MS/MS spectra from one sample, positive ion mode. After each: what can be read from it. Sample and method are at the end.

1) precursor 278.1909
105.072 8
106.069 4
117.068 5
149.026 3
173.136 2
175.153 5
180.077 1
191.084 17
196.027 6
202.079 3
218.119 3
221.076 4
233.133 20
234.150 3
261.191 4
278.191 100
Composition C20H24N+; not identified further. It comes off at 248 s.
Annotated peaks: m/z 105.072 C8H9+ | m/z 191.084 C15H11+ | m/z 233.133 C18H17+ | m/z 278.191 C20H24N+ (precursor)

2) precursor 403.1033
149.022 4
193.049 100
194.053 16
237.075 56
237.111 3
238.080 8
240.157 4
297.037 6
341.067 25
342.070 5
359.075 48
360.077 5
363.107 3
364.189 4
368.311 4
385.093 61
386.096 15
Composition C20H19O9+; not identified further. Likely class: Benzene and substituted derivatives. It comes off at 251 s.
Annotated peaks: m/z 193.049 C10H9O4+ | m/z 237.075 C12H13O5+ | m/z 297.037 C16H9O6+ | m/z 341.067 C18H13O7+ | m/z 359.075 C18H15O8+ | m/z 385.093 C20H17O8+

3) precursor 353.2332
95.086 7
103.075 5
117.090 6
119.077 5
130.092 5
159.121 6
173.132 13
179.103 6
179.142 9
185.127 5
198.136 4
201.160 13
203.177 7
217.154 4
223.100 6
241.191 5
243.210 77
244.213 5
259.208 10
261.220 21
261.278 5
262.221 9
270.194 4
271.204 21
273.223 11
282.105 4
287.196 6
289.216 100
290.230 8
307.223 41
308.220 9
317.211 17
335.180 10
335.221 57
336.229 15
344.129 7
Best ion formula, uncertain: C20H33O5+. It comes off at 270 s.
Annotated peaks: m/z 95.086 C7H11+ | m/z 103.075 C5H11O2+ | m/z 117.090 C6H13O2+ | m/z 173.132 C13H17+ | m/z 179.142 C12H19O+ | m/z 203.177 C15H23+ | m/z 243.210 C18H27+ | m/z 259.208 C18H27O+ | m/z 261.220 C18H29O+ | m/z 271.204 C19H27O+ | m/z 273.223 C19H29O+ | m/z 289.216 C19H29O2+ | m/z 307.223 C19H31O3+ | m/z 317.211 C20H29O3+ | m/z 335.221 C20H31O4+

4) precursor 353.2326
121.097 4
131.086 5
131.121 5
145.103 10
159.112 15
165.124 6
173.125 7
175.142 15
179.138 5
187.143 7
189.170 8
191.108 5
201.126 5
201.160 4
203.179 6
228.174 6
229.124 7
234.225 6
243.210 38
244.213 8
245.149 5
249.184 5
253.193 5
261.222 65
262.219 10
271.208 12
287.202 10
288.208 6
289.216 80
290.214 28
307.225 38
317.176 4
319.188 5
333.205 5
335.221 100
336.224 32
Likely formula C20H32O5 ([M+H]+, ion C20H33O5+). It comes off at 271 s.
Annotated peaks: m/z 131.086 C10H11+ | m/z 191.108 C12H15O2+ | m/z 203.179 C15H23+ | m/z 243.210 C18H27+ | m/z 249.184 C16H25O2+ | m/z 253.193 C19H25+ | m/z 261.222 C18H29O+ | m/z 271.208 C19H27O+ | m/z 287.202 C19H27O2+ | m/z 289.216 C19H29O2+ | m/z 307.225 C19H31O3+ | m/z 319.188 C19H27O4+ | m/z 335.221 C20H31O4+

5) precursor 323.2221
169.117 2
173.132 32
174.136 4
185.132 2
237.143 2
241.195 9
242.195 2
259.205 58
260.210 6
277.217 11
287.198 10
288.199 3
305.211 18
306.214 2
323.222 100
Likely formula C19H30O4 ([M+H]+, ion C19H31O4+). It comes off at 287 s.
Annotated peaks: m/z 173.132 C13H17+ | m/z 241.195 C18H25+ | m/z 259.205 C18H27O+ | m/z 277.217 C18H29O2+ | m/z 287.198 C19H27O2+ | m/z 305.211 C19H29O3+ | m/z 323.222 C19H31O4+ (precursor)

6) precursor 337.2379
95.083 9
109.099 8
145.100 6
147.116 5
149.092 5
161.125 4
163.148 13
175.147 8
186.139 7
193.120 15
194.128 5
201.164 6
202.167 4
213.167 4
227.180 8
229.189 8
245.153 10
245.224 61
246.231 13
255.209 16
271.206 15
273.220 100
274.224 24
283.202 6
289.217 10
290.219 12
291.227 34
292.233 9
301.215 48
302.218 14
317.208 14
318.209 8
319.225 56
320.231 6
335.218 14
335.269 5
Likely formula C20H32O4 ([M+H]+, ion C20H33O4+). It comes off at 288 s.
Annotated peaks: m/z 109.099 C8H13+ | m/z 145.100 C11H13+ | m/z 147.116 C11H15+ | m/z 163.148 C12H19+ | m/z 175.147 C13H19+ | m/z 193.120 C12H17O2+ | m/z 201.164 C15H21+ | m/z 227.180 C17H23+ | m/z 245.224 C18H29+ | m/z 255.209 C19H27+ | m/z 271.206 C19H27O+ | m/z 273.220 C19H29O+ | m/z 283.202 C20H27O+ | m/z 289.217 C19H29O2+ | m/z 301.215 C20H29O2+ | m/z 319.225 C20H31O3+

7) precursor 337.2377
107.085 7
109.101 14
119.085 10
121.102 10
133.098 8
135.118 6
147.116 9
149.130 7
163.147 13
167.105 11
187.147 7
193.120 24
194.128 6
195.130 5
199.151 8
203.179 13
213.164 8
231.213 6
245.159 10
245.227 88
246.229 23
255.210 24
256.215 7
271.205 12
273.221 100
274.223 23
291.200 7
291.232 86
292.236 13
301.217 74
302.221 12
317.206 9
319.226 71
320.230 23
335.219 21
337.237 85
Level 3: related to the [M+H]+ ion of a known compound, C=CC1(C)CC(O)C2(CCC3C(C)(C(=O)O)CCCC3(C)C2=O)C1, with +H2 (+2.0157 Da). That gives C20H32O4 ([M+H]+). The link is tentative. It comes off at 289 s.
Annotated peaks: m/z 107.085 C8H11+ | m/z 109.101 C8H13+ | m/z 119.085 C9H11+ | m/z 121.102 C9H13+ | m/z 135.118 C10H15+ | m/z 147.116 C11H15+ | m/z 163.147 C12H19+ | m/z 187.147 C14H19+ | m/z 193.120 C12H17O2+ | m/z 245.227 C18H29+ | m/z 255.210 C19H27+ | m/z 271.205 C19H27O+ | m/z 273.221 C19H29O+ | m/z 291.232 C19H31O2+ | m/z 301.217 C20H29O2+ | m/z 319.226 C20H31O3+ | m/z 337.237 C20H33O4+ (precursor)

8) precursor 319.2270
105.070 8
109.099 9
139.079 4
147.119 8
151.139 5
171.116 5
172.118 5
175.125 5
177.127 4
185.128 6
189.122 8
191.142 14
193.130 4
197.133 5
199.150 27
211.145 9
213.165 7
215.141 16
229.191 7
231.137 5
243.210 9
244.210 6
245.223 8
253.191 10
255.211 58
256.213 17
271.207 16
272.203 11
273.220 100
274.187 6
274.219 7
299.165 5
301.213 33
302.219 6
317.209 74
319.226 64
Composition C20H31O3+; not identified further. It comes off at 289 s.
Annotated peaks: m/z 105.070 C8H9+ | m/z 109.099 C8H13+ | m/z 171.116 C13H15+ | m/z 177.127 C12H17O+ | m/z 191.142 C13H19O+ | m/z 213.165 C16H21+ | m/z 215.141 C15H19O+ | m/z 231.137 C15H19O2+ | m/z 243.210 C18H27+ | m/z 245.223 C18H29+ | m/z 255.211 C19H27+ | m/z 271.207 C19H27O+ | m/z 273.220 C19H29O+ | m/z 301.213 C20H29O2+ | m/z 319.226 C20H31O3+ (precursor)

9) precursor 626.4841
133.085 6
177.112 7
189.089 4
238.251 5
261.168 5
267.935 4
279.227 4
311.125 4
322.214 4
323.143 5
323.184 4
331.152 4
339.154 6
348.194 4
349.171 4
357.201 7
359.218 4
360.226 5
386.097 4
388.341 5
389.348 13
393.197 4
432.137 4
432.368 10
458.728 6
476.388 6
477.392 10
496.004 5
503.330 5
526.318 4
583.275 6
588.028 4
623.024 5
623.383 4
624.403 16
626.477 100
No annotation. It comes off at 297 s.

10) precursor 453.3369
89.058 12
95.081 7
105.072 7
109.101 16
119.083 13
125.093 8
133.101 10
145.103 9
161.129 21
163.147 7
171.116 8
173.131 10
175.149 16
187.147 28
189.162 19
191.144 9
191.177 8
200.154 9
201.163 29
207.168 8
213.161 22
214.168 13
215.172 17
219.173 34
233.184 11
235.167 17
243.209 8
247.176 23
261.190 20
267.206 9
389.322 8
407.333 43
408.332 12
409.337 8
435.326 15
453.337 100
Composition C30H45O3+; not identified further. It comes off at 302 s.
Annotated peaks: m/z 105.072 C8H9+ | m/z 109.101 C8H13+ | m/z 133.101 C10H13+ | m/z 145.103 C11H13+ | m/z 163.147 C12H19+ | m/z 171.116 C13H15+ | m/z 173.131 C13H17+ | m/z 175.149 C13H19+ | m/z 187.147 C14H19+ | m/z 189.162 C14H21+ | m/z 191.144 C13H19O+ | m/z 191.177 C14H23+ | m/z 201.163 C15H21+ | m/z 213.161 C16H21+ | m/z 219.173 C15H23O+ | m/z 235.167 C15H23O2+ | m/z 243.209 C18H27+ | m/z 389.322 C29H41+ | m/z 407.333 C29H43O+ | m/z 435.326 C30H43O2+ | m/z 453.337 C30H45O3+ (precursor)

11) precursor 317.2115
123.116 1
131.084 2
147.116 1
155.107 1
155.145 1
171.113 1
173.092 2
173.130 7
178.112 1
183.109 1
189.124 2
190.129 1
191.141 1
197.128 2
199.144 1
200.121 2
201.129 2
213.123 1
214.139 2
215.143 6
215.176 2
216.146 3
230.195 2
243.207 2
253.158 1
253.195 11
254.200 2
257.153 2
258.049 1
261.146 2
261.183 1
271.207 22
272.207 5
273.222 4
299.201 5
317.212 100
Composition C20H29O3+; not identified further. Likely class: Prenol lipids. It comes off at 304 s.
Annotated peaks: m/z 123.116 C9H15+ | m/z 131.084 C10H11+ | m/z 147.116 C11H15+ | m/z 155.107 C9H15O2+ | m/z 173.130 C13H17+ | m/z 191.141 C13H19O+ | m/z 201.129 C14H17O+ | m/z 215.143 C15H19O+ | m/z 253.158 C18H21O+ | m/z 253.195 C19H25+ | m/z 257.153 C17H21O2+ | m/z 261.146 C16H21O3+ | m/z 261.183 C17H25O2+ | m/z 271.207 C19H27O+ | m/z 273.222 C19H29O+ | m/z 299.201 C20H27O2+ | m/z 317.212 C20H29O3+ (precursor)

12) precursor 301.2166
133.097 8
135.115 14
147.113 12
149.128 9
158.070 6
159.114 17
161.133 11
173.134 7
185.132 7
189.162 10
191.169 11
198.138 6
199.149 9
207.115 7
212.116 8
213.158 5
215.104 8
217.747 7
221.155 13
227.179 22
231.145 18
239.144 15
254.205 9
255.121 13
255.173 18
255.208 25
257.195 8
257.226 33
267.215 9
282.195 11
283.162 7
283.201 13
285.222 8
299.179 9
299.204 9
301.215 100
Composition C20H29O2+; not identified further. It comes off at 309 s.
Annotated peaks: m/z 135.115 C10H15+ | m/z 161.133 C12H17+ | m/z 173.134 C13H17+ | m/z 185.132 C14H17+ | m/z 189.162 C14H21+ | m/z 199.149 C15H19+ | m/z 215.104 C14H15O2+ | m/z 221.155 C14H21O2+ | m/z 227.179 C17H23+ | m/z 239.144 C17H19O+ | m/z 255.173 C18H23O+ | m/z 255.208 C19H27+ | m/z 257.226 C19H29+ | m/z 301.215 C20H29O2+ (precursor)

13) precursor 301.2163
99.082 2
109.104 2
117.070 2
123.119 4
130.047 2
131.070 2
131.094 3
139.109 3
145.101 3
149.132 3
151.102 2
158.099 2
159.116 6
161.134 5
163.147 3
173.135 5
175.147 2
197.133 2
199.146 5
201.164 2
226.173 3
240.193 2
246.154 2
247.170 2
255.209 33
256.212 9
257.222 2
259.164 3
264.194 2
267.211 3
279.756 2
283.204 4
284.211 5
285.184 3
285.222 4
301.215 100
Composition C20H29O2+; not identified further. It comes off at 314 s.
Annotated peaks: m/z 99.082 C6H11O+ | m/z 117.070 C9H9+ | m/z 123.119 C9H15+ | m/z 145.101 C11H13+ | m/z 149.132 C11H17+ | m/z 159.116 C12H15+ | m/z 161.134 C12H17+ | m/z 163.147 C12H19+ | m/z 175.147 C13H19+ | m/z 197.133 C15H17+ | m/z 199.146 C15H19+ | m/z 201.164 C15H21+ | m/z 247.170 C16H23O2+ | m/z 255.209 C19H27+ | m/z 283.204 C20H27O+ | m/z 285.184 C19H25O2+ | m/z 301.215 C20H29O2+ (precursor)

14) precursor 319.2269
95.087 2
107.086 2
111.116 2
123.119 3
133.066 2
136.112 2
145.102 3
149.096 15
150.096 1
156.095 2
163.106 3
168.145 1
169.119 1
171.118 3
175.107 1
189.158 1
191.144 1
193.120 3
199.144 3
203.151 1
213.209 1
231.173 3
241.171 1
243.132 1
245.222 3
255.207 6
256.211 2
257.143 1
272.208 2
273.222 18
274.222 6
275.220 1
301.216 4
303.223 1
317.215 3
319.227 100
Composition C20H31O3+; not identified further. It comes off at 316 s.
Annotated peaks: m/z 95.087 C7H11+ | m/z 107.086 C8H11+ | m/z 111.116 C8H15+ | m/z 133.066 C9H9O+ | m/z 145.102 C11H13+ | m/z 149.096 C10H13O+ | m/z 171.118 C13H15+ | m/z 191.144 C13H19O+ | m/z 231.173 C16H23O+ | m/z 273.222 C19H29O+ | m/z 301.216 C20H29O2+ | m/z 319.227 C20H31O3+ (precursor)

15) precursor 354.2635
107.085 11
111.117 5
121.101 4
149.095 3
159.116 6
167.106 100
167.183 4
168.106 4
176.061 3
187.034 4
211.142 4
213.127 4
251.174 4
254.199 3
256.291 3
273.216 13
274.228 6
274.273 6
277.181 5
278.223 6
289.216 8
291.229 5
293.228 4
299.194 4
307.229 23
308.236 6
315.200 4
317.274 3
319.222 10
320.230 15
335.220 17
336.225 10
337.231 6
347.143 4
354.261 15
Composition C20H36NO4+; not identified further. It comes off at 317 s.
Annotated peaks: m/z 107.085 C8H11+ | m/z 111.117 C8H15+ | m/z 159.116 C12H15+ | m/z 167.106 C10H15O2+ | m/z 277.181 C17H25O3+ | m/z 289.216 C19H29O2+ | m/z 291.229 C19H31O2+ | m/z 307.229 C19H31O3+ | m/z 354.261 C20H36NO4+ (precursor)

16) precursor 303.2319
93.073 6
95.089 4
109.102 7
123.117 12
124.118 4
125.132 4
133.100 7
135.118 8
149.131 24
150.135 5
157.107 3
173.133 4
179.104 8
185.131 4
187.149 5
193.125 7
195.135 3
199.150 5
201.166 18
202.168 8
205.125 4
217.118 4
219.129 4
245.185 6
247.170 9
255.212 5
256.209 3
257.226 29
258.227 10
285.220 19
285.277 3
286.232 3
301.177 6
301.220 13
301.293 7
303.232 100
Composition C20H31O2+; not identified further. It comes off at 326 s.
Annotated peaks: m/z 109.102 C8H13+ | m/z 123.117 C9H15+ | m/z 125.132 C9H17+ | m/z 133.100 C10H13+ | m/z 135.118 C10H15+ | m/z 149.131 C11H17+ | m/z 173.133 C13H17+ | m/z 185.131 C14H17+ | m/z 187.149 C14H19+ | m/z 201.166 C15H21+ | m/z 247.170 C16H23O2+ | m/z 255.212 C19H27+ | m/z 257.226 C19H29+ | m/z 285.220 C20H29O+ | m/z 303.232 C20H31O2+ (precursor)

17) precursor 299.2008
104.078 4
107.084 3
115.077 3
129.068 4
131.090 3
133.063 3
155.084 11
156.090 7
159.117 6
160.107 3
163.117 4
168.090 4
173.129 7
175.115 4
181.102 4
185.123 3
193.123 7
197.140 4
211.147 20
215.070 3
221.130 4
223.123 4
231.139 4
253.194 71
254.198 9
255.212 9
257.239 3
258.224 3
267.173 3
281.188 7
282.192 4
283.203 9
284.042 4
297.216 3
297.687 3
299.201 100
Composition C20H27O2+; not identified further. It comes off at 335 s.
Annotated peaks: m/z 107.084 C8H11+ | m/z 129.068 C10H9+ | m/z 133.063 C9H9O+ | m/z 155.084 C12H11+ | m/z 159.117 C12H15+ | m/z 181.102 C14H13+ | m/z 193.123 C12H17O2+ | m/z 211.147 C16H19+ | m/z 221.130 C17H17+ | m/z 231.139 C15H19O2+ | m/z 253.194 C19H25+ | m/z 255.212 C19H27+ | m/z 267.173 C19H23O+ | m/z 281.188 C20H25O+ | m/z 299.201 C20H27O2+ (precursor)

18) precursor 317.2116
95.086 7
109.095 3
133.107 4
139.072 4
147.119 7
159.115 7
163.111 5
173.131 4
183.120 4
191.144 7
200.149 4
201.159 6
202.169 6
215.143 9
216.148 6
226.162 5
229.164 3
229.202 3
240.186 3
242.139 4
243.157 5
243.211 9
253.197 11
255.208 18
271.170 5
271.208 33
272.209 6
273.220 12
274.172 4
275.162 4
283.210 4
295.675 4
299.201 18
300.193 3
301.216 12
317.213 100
Composition C20H29O3+; not identified further. It comes off at 335 s.
Annotated peaks: m/z 95.086 C7H11+ | m/z 147.119 C11H15+ | m/z 159.115 C12H15+ | m/z 163.111 C11H15O+ | m/z 173.131 C13H17+ | m/z 191.144 C13H19O+ | m/z 215.143 C15H19O+ | m/z 243.211 C18H27+ | m/z 253.197 C19H25+ | m/z 255.208 C19H27+ | m/z 271.170 C18H23O2+ | m/z 271.208 C19H27O+ | m/z 273.220 C19H29O+ | m/z 275.162 C17H23O3+ | m/z 299.201 C20H27O2+ | m/z 317.213 C20H29O3+ (precursor)

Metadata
Sample origin: Homo sapiens
MS platform: maXis
Preparation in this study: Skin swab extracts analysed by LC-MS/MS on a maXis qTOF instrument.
Material: skin swab extract
Title: skin swabs
